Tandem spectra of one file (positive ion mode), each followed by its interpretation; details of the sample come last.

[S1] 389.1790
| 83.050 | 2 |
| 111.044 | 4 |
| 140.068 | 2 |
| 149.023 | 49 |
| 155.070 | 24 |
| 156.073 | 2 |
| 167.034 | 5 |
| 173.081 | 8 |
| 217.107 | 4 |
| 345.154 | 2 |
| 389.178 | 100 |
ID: Likely formula C16H30O9 ([M+Na]+, ion C16H30NaO9+). This ion alone may not settle the call. (p = 0.92). It comes off at 152 s.
Annotated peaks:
389.178 = C16H30NaO9+ (precursor)
149.023 = C8H5O3+
111.044 = C6H7O2+
83.050 = C5H7O+

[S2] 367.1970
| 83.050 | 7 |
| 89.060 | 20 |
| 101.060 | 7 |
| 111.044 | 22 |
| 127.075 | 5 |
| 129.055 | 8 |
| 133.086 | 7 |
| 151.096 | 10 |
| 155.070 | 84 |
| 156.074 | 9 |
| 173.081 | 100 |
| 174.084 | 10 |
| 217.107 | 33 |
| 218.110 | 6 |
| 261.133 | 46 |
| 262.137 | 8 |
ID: Likely formula C16H30O9 ([M+H]+, ion C16H31O9+). (p = 1.00). It comes off at 154 s.
Annotated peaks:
261.133 = C12H21O6+
151.096 = C6H15O4+
129.055 = C6H9O3+
127.075 = C7H11O2+
111.044 = C6H7O2+
101.060 = C5H9O2+
89.060 = C4H9O2+
83.050 = C5H7O+
Candidates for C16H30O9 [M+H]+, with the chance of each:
O=C(O)CCCCC(=O)OCCOCCOCCOCCOCCO: 16%
O=C(CCCCC(=O)OCCOCCOCCO)OCCOCCO (in silico): 6%
not listed: 78%

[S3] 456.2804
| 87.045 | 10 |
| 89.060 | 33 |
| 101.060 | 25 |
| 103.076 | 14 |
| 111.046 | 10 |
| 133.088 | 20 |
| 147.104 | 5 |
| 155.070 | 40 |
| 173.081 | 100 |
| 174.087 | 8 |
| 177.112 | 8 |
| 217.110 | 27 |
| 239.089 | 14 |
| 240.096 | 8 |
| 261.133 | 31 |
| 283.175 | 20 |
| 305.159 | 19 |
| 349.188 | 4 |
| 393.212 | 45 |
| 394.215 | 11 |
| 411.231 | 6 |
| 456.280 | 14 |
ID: Composition C20H42NO10+; not identified further. (p = 0.95). It comes off at 163 s.
Annotated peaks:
456.280 = C20H42NO10+ (precursor)
393.212 = C18H33O9+ (C2H9NO lost)
283.175 = C12H27O7+
177.112 = C8H17O4+
147.104 = C7H15O3+
111.046 = C6H7O2+
103.076 = C5H11O2+
101.060 = C5H9O2+
89.060 = C4H9O2+
87.045 = C4H7O2+

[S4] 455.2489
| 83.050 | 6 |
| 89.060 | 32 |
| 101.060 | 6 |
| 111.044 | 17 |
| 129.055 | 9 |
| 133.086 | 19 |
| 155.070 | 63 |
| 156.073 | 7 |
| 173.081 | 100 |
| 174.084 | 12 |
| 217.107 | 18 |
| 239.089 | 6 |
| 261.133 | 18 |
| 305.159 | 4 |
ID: Likely formula C20H38O11 ([M+H]+, ion C20H39O11+). (p = 0.98). It comes off at 170 s.
Annotated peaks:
305.159 = C14H25O7+
261.133 = C12H21O6+
129.055 = C6H9O3+
111.044 = C6H7O2+
101.060 = C5H9O2+
89.060 = C4H9O2+
83.050 = C5H7O+
Candidates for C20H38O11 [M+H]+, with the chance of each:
O=C(O)CCCCC(=O)OCCOCCOCCOCCOCCOCCOCCO: 43%
not listed: 57%

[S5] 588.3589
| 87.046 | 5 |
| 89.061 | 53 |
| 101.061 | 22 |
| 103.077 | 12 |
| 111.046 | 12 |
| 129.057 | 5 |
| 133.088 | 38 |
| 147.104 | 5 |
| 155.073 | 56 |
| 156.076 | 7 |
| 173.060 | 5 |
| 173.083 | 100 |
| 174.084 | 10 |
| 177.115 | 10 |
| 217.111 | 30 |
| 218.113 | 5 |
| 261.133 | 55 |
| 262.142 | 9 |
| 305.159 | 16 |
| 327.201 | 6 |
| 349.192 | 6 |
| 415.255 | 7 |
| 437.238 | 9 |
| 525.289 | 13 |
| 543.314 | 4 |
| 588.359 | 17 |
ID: Composition C26H54NO13+; not identified further. (p = 0.98). It comes off at 182 s.
Annotated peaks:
588.359 = C26H54NO13+ (precursor)
525.289 = C24H45O12+ (C2H9NO lost)
415.255 = C18H39O10+
327.201 = C14H31O8+
305.159 = C14H25O7+
261.133 = C12H21O6+
173.060 = C11H9O2+
147.104 = C7H15O3+
129.057 = C6H9O3+
111.046 = C6H7O2+
103.077 = C5H11O2+
101.061 = C5H9O2+
89.061 = C4H9O2+
87.046 = C4H7O2+

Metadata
Organism or sample type: Homo sapiens
Instrument: Q Exactive
Study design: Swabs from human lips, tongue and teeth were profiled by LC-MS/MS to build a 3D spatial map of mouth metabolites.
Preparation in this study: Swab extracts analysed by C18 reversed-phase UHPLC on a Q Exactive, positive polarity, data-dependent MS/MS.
Method: C18 RP-UHPLC, Q Exactive, positive mode
Material: mouth swab
Data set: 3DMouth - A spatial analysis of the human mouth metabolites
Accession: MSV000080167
